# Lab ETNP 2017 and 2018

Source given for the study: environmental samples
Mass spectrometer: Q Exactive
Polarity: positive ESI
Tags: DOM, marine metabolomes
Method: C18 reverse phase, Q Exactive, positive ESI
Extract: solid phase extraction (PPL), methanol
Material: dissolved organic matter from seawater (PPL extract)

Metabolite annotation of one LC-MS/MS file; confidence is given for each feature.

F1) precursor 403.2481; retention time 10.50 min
LARGE (over 20%): 133.1012; 95.0855 [C7H11+]; 403.2484 [precursor]; 161.1324 [C12H17+]; 284.2665; 169.0858 [C9H13O3+]; 105.0699 [C8H9+]; 109.1011 [C8H13+]; 119.0855 [C9H11+]; 107.0853 [C8H11+]
Assignment: Ion formula C24H35O5+; adduct and structure open. (p = 1.00)

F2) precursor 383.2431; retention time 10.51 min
LARGE (over 20%): 109.1012 [C8H13+]; 81.0701 [C6H9+]; 107.0855 [C8H11+]; 145.1010 [C11H13+]; 119.0854 [C9H11+]; 95.0856 [C7H11+]; 133.1013; 121.1012 [C9H13+]; 123.1168 [C9H15+]; 147.1168 [C11H15+]
Assignment: Best ion formula, uncertain: C21H35O6+. (p = 0.80)

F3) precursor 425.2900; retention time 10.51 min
LARGE (over 20%): 141.1273 [C9H17O+]; 193.1223 [C12H17O2+]; 137.0961 [C9H13O+]; 267.1589 [C15H23O4+]; 109.1012 [C8H13+]; 123.1168 [C9H15+]; 285.1693 [C15H25O5+]; 153.0910 [C9H13O2+] | MEDIUM (5 to 20%): 113.0597 [C6H9O2+]; 165.1275 [C11H17O+]
Assignment: Ion formula C24H41O6+; adduct and structure open. (p = 0.99)

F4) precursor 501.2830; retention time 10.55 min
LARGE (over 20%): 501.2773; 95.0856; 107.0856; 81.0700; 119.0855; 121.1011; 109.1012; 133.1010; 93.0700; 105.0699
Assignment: Unassigned.

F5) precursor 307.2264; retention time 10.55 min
LARGE (over 20%): 275.2004 [C18H27O2+ loss of CH4O]; 289.2159 [C19H29O2+ loss of H2O]; 275.1643; 307.2256 [precursor]; 95.0855 [C7H11+]; 137.0596 [C8H9O2+]; 107.0855 [C8H11+]; 153.0909 [C9H13O2+]; 109.1011 [C8H13+]; 135.0805 [C9H11O+]
Assignment: Ion formula C19H31O3+; adduct and structure open. (p = 1.00)
